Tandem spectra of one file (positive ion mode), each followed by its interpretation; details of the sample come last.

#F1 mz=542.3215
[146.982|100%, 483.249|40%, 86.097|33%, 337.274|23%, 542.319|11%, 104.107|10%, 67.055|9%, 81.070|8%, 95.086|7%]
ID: C26H50NNaO7P+; most likely C26H50NO7P as [M+Na]+. No structure assigned. Class: Glycerophospholipids. (p = 0.96). Observed at 5.9 min.
Assigned peaks: 542.319: precursor; 483.249: C23H41NaO7P+ loss of C3H9N; 337.274: C21H37O3+; 146.982: C2H5NaO4P+; 104.107: C5H14NO+; 95.086: C7H11+; 86.097: C5H12N+; 81.070: C6H9+; 67.055: C5H7+

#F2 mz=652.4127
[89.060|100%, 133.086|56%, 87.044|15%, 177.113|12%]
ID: Level 3: C28H58O15 | [M+NH4]+ | HO-PEG14-OH or isomer | OCCOCCOCCOCCOCCOCCOCCOCCOCCOCCOCCOCCOCCOCCO. Observed at 3.1 min.
Assigned peaks: 177.113: C8H17O4+; 133.086: C6H13O3+; 89.060: C4H9O2+; 87.044: C4H7O2+

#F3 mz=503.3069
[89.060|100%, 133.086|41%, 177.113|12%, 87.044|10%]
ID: C22H46O12, seen as [M+H]+. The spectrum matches undecaethylene glycol, OCCOCCOCCOCCOCCOCCOCCOCCOCCOCCOCCO (MSI level 2). Compound class: Organic oxygen compounds / Organooxygen compounds. Observed at 2.8 min.
Assigned peaks: 177.113: C8H17O4+ from *CCOCCOCCOCCO; 133.086: C6H13O3+ from *CCOCCOCCO; 89.060: C4H9O2+ from *CCOCCO; 87.044: C4H7O2+

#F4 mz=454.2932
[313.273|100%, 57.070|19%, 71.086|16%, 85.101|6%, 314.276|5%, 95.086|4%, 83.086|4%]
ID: [M+H]+ of LPE 16:0, C21H44NO7P (rule-based lipid annotation). Observed at 6.1 min.
Assigned peaks: 313.273: C19H37O3+; 95.086: C7H11+; 85.101: C6H13+; 83.086: C6H11+; 71.086: C5H11+; 57.070: C4H9+

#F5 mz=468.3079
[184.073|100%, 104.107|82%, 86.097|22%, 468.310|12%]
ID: LPC 14:0, C22H46NO7P, [M+H]+; lysophosphatidylcholine by its class-specific fragments. Observed at 5.6 min.
Assigned peaks: 468.310: precursor; 184.073: C5H15NO4P+; 104.107: C5H14NO+; 86.097: C5H12N+

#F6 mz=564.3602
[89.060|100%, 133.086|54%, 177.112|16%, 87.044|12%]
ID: dodecaethylene glycol, C24H50O13, [M+NH4]+, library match (level 2). SMILES OCCOCCOCCOCCOCCOCCOCCOCCOCCOCCOCCOCCO. (Organooxygen compounds). Observed at 2.9 min.
Assigned peaks: 177.112: C8H17O4+ from *CCOCCOCCOCCO; 133.086: C6H13O3+ from *CCOCCOCCO; 89.060: C4H9O2+ from *CCOCCO; 87.044: C4H7O2+

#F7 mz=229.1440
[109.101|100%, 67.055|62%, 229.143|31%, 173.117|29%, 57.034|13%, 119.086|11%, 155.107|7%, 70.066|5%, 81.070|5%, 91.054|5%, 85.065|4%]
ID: C12H21O4+; most likely C12H20O4 as [M+H]+. No structure assigned. (p = 0.98). Observed at 3.1 min.
Assigned peaks: 229.143: precursor; 173.117: C9H17O3+ loss of C3H4O; 155.107: C9H15O2+ loss of C3H6O2; 119.086: C9H11+; 109.101: C8H13+; 91.054: C7H7+; 85.065: C5H9O+; 81.070: C6H9+; 67.055: C5H7+; 57.034: C3H5O+

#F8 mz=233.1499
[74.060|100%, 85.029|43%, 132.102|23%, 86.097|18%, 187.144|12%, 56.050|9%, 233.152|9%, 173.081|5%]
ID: C10H21N2O4+; most likely C10H20N2O4 as [M+H]+. No structure assigned. Class: Carboxylic acids and derivatives. (p = 0.98). Observed at 0.6 min.
Assigned peaks: 233.152: precursor; 187.144: C9H19N2O2+ loss of CH2O2; 173.081: C8H13O4+ loss of C2H8N2; 132.102: C6H14NO2+; 86.097: C5H12N+; 85.029: C4H5O2+; 74.060: C3H8NO+; 56.050: C3H6N+

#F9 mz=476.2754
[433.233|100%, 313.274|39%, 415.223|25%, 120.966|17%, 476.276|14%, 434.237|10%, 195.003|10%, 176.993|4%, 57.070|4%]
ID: LPE 16:0, C21H44NO7P, [M+Na]+ (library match). Compound class: lysophosphatidylethanolamine. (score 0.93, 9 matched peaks). Observed at 6.2 min.
Assigned peaks: 476.276: precursor; 433.233: C19H39NaO7P+ loss of C2H5N; 415.223: C19H37NaO6P+ loss of C2H7NO; 313.274: C19H37O3+; 195.003: C3H9NaO6P+; 176.993: C3H7NaO5P+

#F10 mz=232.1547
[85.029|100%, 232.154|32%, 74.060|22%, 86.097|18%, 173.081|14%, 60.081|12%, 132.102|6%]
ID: Lipid: CAR 4:0 (C11H21NO4, [M+H]+). Observed at 0.6 min.
Assigned peaks: 232.154: precursor; 173.081: C8H13O4+ loss of C3H9N; 132.102: C6H14NO2+; 86.097: C5H12N+; 85.029: C4H5O2+; 74.060: C3H8NO+; 60.081: C3H10N+

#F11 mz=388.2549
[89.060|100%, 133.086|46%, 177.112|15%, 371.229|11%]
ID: C16H34O9, seen as [M+NH4]+; assigned to Octaethylene glycol, OCCOCCOCCOCCOCCOCCOCCOCCO. Class: Organooxygen compounds. (p = 0.91). Observed at 2.4 min.
Chance of each structure for C16H34O9 [M+NH4]+: 0.91 Octaethylene glycol, OCCOCCOCCOCCOCCOCCOCCOCCO; 0.09 other
Assigned peaks: 371.229: C16H35O9+ loss of NH3; 177.112: C8H17O4+ from *CCOCCOCCOCCO; 133.086: C6H13O3+ from *CCOCCOCCO; 89.060: C4H9O2+ from *CCOCCO

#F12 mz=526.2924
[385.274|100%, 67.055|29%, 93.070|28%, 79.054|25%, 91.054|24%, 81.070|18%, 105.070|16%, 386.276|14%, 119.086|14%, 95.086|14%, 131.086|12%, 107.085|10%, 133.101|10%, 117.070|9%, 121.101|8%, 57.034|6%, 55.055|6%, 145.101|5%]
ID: Lipid: LPE 22:6 (C27H44NO7P, [M+H]+). Observed at 5.9 min.
Assigned peaks: 385.274: C25H37O3+; 145.101: C11H13+; 133.101: C10H13+; 131.086: C10H11+; 121.101: C9H13+; 119.086: C9H11+; 117.070: C9H9+; 107.085: C8H11+; 105.070: C8H9+; 95.086: C7H11+; 93.070: C7H9+; 91.054: C7H7+; 81.070: C6H9+; 79.054: C6H7+; 67.055: C5H7+; 57.034: C3H5O+; 55.055: C4H7+

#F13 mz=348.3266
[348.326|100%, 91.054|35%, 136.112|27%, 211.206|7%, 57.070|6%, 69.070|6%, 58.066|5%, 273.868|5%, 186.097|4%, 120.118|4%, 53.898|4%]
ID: Ion formula C23H42NO+; adduct and structure open. Class: Benzene and substituted derivatives. (p = 0.97). Observed at 5.6 min.
Assigned peaks: 348.326: precursor; 211.206: C14H27O+; 136.112: C9H14N+; 91.054: C7H7+; 69.070: C5H9+; 58.066: C3H8N+; 57.070: C4H9+

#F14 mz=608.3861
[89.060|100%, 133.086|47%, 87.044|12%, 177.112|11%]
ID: C26H54O14, seen as [M+NH4]+; assigned to HO-PEG13-OH, OCCOCCOCCOCCOCCOCCOCCOCCOCCOCCOCCOCCOCCO. Class: Organooxygen compounds. (p = 0.97). Observed at 3.0 min.
Chance of each structure for C26H54O14 [M+NH4]+: 0.97 HO-PEG13-OH, OCCOCCOCCOCCOCCOCCOCCOCCOCCOCCOCCOCCOCCO; 0.03 other
Assigned peaks: 177.112: C8H17O4+ from *CCOCCOCCOCCO; 133.086: C6H13O3+ from *CCOCCOCCO; 89.060: C4H9O2+ from *CCOCCO; 87.044: C4H7O2+

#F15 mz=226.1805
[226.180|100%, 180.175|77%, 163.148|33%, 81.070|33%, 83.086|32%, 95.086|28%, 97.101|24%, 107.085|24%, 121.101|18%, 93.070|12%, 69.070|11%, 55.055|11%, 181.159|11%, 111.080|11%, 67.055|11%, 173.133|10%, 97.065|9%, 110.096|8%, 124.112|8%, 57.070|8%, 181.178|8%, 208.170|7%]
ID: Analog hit: FA 13:1;O2 | [M+H-H2O]+ | delta -0.9840 | +HN -O. That gives C13H24NO2+. Reads as O replaced by NH (such as acid to amide). Treat the relationship as a lead only. Observed at 4.3 min.
Assigned peaks: 226.180: precursor; 181.159: C12H21O+ loss of CH3NO; 180.175: C12H22N+ loss of CH2O2; 163.148: C12H19+ loss of CH5NO2; 124.112: C8H14N+; 121.101: C9H13+; 111.080: C7H11O+; 110.096: C7H12N+; 107.085: C8H11+; 97.101: C7H13+; 97.065: C6H9O+; 95.086: C7H11+; 93.070: C7H9+; 83.086: C6H11+; 81.070: C6H9+; 69.070: C5H9+; 67.055: C5H7+; 57.070: C4H9+; 55.055: C4H7+

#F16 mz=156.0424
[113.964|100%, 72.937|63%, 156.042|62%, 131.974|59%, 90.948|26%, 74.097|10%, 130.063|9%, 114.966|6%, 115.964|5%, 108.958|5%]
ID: Not annotated. Observed at 1.6 min.

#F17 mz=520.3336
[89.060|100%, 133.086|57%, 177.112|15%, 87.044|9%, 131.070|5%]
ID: Putatively undecaethylene glycol (C22H46O12, [M+NH4]+): OCCOCCOCCOCCOCCOCCOCCOCCOCCOCCOCCO. Class: Organooxygen compounds. Observed at 2.8 min.
Assigned peaks: 177.112: C8H17O4+ from *CCOCCOCCOCCO; 133.086: C6H13O3+ from *CCOCCOCCO; 131.070: C6H11O3+; 89.060: C4H9O2+ from *CCOCCO; 87.044: C4H7O2+

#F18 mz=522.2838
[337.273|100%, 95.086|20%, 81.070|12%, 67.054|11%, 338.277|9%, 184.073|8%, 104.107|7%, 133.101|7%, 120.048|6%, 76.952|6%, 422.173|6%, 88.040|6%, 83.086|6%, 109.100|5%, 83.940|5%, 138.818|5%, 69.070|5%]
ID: Ion formula C24H45NO9P+; adduct and structure open. Class: Glycerophospholipids. (p = 0.96). Observed at 5.9 min.
Assigned peaks: 337.273: C21H37O3+; 184.073: C5H15NO4P+; 133.101: C10H13+; 109.100: C8H13+; 104.107: C5H14NO+; 95.086: C7H11+; 88.040: C3H6NO2+; 83.086: C6H11+; 81.070: C6H9+; 69.070: C5H9+; 67.054: C5H7+

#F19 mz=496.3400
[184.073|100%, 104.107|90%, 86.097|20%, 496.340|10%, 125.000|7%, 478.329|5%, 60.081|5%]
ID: Fragments are those of a lysophosphatidylcholine. Mass fits LPC 16:0, C24H50NO7P, as [M+H]+. Observed at 6.2 min.
Assigned peaks: 496.340: precursor; 478.329: C24H49NO6P+ loss of H2O; 184.073: C5H15NO4P+; 125.000: C2H6O4P+; 104.107: C5H14NO+; 86.097: C5H12N+; 60.081: C3H10N+

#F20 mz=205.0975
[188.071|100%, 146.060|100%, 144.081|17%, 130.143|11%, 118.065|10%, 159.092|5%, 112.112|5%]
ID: Putatively Tryptophan (C11H12N2O2, [M+H]+): NC(Cc1c[nH]c2ccccc12)C(=O)O Could also be O=C(O)CNCc1c[nH]c2ccccc12. Class: Organoheterocyclic compounds > Indoles and derivatives. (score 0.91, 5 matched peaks). Observed at 0.8 min.
Assigned peaks: 188.071: C11H10NO2+ loss of NH3; 159.092: C10H11N2+ loss of CH2O2; 146.060: C9H8NO+ loss of C2H5NO; 144.081: C10H10N+ loss of CH3NO2; 118.065: C8H8N+ loss of C3H5NO2

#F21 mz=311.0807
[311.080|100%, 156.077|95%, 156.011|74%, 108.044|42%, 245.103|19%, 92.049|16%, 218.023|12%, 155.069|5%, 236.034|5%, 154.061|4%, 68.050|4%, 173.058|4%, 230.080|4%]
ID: [M+H]+, C12H14N4O4S, COc1cc(NS(=O)(=O)c2ccc(N)cc2)nc(OC)n1, Sulfadimethoxine [level 2] Alternative with the same formula: Sulfadoxine (COc1ncnc(NS(=O)(=O)c2ccc(N)cc2)c1OC). (Benzenoids / Benzene and substituted derivatives). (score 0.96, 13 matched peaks). Observed at 3.6 min.
Assigned peaks: 311.080: precursor; 245.103: C12H13N4O2+ loss of H2O2S; 218.023: C6H8N3O4S+ loss of C6H7N; 156.077: C6H10N3O2+; 156.011: C6H6NO2S+; 154.061: C6H8N3O2+; 108.044: C6H6NO+; 92.049: C6H6N+

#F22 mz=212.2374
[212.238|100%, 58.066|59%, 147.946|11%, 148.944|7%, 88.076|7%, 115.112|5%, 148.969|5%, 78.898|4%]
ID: Ion formula C14H30N+; adduct and structure open. (p = 0.97). Observed at 6.0 min.
Assigned peaks: 212.238: precursor; 58.066: C3H8N+

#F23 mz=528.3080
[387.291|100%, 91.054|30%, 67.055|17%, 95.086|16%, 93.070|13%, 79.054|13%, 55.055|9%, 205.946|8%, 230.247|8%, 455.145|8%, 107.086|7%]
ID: Level 3: LPE 22:5 | C27H46NO7P | [M+H]+. Observed at 6.1 min.
Assigned peaks: 387.291: C25H39O3+; 107.086: C8H11+; 95.086: C7H11+; 93.070: C7H9+; 91.054: C7H7+; 79.054: C6H7+; 67.055: C5H7+; 55.055: C4H7+

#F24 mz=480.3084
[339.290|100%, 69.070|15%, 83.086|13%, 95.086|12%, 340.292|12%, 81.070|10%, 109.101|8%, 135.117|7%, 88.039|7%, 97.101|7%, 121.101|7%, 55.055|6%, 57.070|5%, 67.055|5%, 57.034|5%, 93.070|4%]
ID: lysophosphatidylethanolamine; LPE 18:1; C23H46NO7P; [M+H]+. Observed at 6.2 min.
Assigned peaks: 339.290: C21H39O3+; 135.117: C10H15+; 121.101: C9H13+; 109.101: C8H13+; 97.101: C7H13+; 95.086: C7H11+; 93.070: C7H9+; 88.039: C3H6NO2+; 83.086: C6H11+; 81.070: C6H9+; 69.070: C5H9+; 67.055: C5H7+; 57.070: C4H9+; 57.034: C3H5O+; 55.055: C4H7+

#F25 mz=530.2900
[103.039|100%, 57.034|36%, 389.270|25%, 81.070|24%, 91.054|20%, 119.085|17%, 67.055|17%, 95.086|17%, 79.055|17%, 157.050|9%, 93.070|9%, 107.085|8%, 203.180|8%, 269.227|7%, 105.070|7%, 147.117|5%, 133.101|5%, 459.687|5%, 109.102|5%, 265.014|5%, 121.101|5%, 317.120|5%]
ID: Ion formula C26H45NO8P+; adduct and structure open. Class: Glycerophospholipids. (p = 0.92). Observed at 6.2 min.
Assigned peaks: 389.270: C24H37O4+; 269.227: C20H29+; 203.180: C15H23+; 157.050: C7H9O4+; 147.117: C11H15+; 133.101: C10H13+; 121.101: C9H13+; 119.085: C9H11+; 109.102: C8H13+; 107.085: C8H11+; 105.070: C8H9+; 103.039: C4H7O3+; 95.086: C7H11+; 93.070: C7H9+; 91.054: C7H7+; 81.070: C6H9+; 79.055: C6H7+; 67.055: C5H7+; 57.034: C3H5O+

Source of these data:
Source: Mus musculus
Acquired on: Q Exactive
Run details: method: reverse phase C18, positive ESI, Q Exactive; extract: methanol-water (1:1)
Project: ABX 3D Mouse Plates 1-16
